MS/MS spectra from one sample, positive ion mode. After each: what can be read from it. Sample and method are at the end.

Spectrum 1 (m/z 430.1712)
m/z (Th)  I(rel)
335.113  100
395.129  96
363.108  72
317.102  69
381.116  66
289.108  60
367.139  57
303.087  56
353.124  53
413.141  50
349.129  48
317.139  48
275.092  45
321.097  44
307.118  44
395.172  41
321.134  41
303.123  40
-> C19H28NO10+; most likely C19H24O10 as [M+NH4]+. No structure assigned. RT = 321 s

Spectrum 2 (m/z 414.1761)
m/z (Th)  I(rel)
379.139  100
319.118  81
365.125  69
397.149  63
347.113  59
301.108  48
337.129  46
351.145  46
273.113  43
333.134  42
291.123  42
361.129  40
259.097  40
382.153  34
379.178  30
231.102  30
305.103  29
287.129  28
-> The ion is C19H28NO9+. RT = 323 s

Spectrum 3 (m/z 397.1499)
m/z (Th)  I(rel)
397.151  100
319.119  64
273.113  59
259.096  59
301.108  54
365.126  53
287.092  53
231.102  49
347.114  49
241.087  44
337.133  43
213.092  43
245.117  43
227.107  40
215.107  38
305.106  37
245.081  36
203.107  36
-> C19H25O9+; most likely C19H24O9 as [M+H]+. No structure assigned. RT = 326 s

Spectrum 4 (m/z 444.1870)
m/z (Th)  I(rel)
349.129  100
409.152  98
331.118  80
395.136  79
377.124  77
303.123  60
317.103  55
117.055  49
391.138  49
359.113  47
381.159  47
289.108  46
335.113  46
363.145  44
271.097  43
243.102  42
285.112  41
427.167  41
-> C20H30NO10+; most likely C20H26O10 as [M+NH4]+. No structure assigned. RT = 320 s

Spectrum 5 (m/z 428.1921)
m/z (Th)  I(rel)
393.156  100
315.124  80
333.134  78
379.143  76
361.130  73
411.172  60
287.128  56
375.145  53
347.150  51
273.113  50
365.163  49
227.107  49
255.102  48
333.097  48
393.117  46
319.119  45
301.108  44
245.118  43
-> The ion is C20H30NO9+. RT = 328 s

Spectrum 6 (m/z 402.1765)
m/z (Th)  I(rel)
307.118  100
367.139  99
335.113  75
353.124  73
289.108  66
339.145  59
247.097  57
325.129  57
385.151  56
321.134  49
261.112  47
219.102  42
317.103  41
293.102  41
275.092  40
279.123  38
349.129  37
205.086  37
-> C18H28NO9+; most likely C18H24O9 as [M+NH4]+. No structure assigned. RT = 321 s

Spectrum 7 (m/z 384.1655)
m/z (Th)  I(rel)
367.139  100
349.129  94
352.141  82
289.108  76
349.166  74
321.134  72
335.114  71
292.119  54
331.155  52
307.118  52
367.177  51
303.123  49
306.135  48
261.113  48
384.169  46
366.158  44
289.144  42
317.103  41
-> The ion is C18H26NO8+. RT = 327 s

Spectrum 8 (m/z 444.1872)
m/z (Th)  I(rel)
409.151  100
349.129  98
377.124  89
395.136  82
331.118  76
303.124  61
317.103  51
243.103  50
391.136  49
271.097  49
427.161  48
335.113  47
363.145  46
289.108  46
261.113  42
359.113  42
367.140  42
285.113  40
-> C20H30NO10+; most likely C20H26O10 as [M+NH4]+. No structure assigned. RT = 328 s

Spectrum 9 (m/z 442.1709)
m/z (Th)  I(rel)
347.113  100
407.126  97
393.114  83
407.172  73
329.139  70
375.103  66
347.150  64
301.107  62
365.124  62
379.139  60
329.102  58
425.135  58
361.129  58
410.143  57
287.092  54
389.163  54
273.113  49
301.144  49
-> The ion is C20H28NO10+. Another ion of the same compound would help confirm this. RT = 329 s

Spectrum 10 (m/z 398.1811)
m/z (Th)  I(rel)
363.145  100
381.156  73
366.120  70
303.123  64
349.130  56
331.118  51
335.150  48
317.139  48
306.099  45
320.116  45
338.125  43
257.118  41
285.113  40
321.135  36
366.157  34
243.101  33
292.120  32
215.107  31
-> The ion is C19H28NO8+. RT = 324 s

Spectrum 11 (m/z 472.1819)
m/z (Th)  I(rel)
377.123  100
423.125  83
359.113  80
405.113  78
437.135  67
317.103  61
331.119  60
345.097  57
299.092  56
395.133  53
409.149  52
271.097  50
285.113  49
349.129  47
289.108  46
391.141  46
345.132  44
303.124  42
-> The ion is C21H30NO11+. RT = 330 s

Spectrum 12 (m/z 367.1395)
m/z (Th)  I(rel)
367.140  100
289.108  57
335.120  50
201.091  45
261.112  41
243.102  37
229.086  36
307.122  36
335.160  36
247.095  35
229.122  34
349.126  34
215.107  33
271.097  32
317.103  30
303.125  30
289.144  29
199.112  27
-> C18H23O8+; most likely C18H22O8 as [M+H]+. No structure assigned. RT = 322 s

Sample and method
Source given for the study: environmental samples
Instrument: Q Exactive
Study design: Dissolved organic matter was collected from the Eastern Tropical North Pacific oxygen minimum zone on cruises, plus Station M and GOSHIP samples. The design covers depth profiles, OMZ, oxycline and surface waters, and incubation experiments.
Extract: solid phase extraction (PPL), methanol
Setting: Station M
Method: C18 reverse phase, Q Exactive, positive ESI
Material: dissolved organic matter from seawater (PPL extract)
Project: Lab ETNP 2017 and 2018
Keywords: DOM, marine metabolomes
